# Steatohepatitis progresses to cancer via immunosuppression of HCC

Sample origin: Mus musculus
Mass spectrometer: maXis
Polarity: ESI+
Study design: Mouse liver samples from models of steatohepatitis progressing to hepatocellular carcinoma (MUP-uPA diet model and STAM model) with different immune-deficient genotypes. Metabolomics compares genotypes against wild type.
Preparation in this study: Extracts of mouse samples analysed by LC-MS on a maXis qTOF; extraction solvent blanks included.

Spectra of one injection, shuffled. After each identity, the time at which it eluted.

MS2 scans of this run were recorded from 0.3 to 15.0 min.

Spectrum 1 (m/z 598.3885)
strong (>30%): 598.3884 [C32H57NO7P+ (precursor)] 184.0724 [C9H12O4+•]
medium (5-30%): 596.4278 596.3790 595.3945 582.3975 517.3826 363.2502 279.2329 [C18H31O2+] 259.0934 [C8H20O7P+] 221.1546 [C14H21O2+] 191.0788 185.0728 133.1015 [C10H13+] 119.0881 104.1084 95.0860 [C7H11+] 86.0983
Lipid: LPC 24:5 (C32H56NO7P, [M+H]+). Observed at 501 s.

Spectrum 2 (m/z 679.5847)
strong (>30%): 351.2872 [C20H40NaO3+]
medium (5-30%): 677.4933 677.4562 676.4879 352.2917
The ion is C40H80NaO6+. Likely class: Fatty Acyls. (p = 0.93). Observed at 623 s.

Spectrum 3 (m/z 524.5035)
strong (>30%): 507.4980 506.4945 [C33H64NO2+] 250.2531 [C17H32N+]
medium (5-30%): 508.5092 489.4883 488.4879 268.2608 265.2733 264.2691 [C18H34N+] 251.2574 238.2516
weak (<5%): 522.6029 509.4972 506.3401 476.4725 282.2794 269.2593 252.2612
C33H66NO3+; most likely C33H65NO3 as [M+H]+. No structure assigned. Likely class: Sphingolipids. (p = 0.99). Observed at 808 s.

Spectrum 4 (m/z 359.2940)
strong (>30%): 359.2951 [C24H39O2+ (precursor)]
medium (5-30%): 357.2417 341.2852 [C24H37O+] 263.2015 [C17H27O2+] 249.1823 195.1381 [C12H19O2+] 191.1769 189.1657 177.1639 [C13H21+] 167.1045 163.1478 [C12H19+] 149.1319 [C11H17+] 147.1176 [C11H15+] 135.1176 [C10H15+] 133.0979 121.1007 [C9H13+] 95.0869 81.0691 [C6H9+]
The ion is C24H39O2+. (p = 1.00). Observed at 489 s.

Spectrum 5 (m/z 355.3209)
strong (>30%): 337.3088 [C22H41O2+] 331.3040 292.2684 291.2676 [C20H35O+] 273.2575 [C20H33+] 245.2328 149.1333 [C11H17+] 95.0857 [C7H11+]
medium (5-30%): 353.2460 338.3109 213.1857 [C13H25O2+] 194.2047 177.1612 161.1334 [C12H17+] 133.1003 [C10H13+] 123.1177 [C9H15+] 111.1159 [C8H15+] 97.0659 [C6H9O+]
The ion is C22H43O3+. (p = 0.97). Observed at 646 s.

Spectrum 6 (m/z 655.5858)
strong (>30%): 339.2872 [C19H40NaO3+]
medium (5-30%): 340.2894
weak (<5%): 653.4448 341.2927 336.2829
The ion is C38H80NaO6+. (p = 0.91). Observed at 613 s.
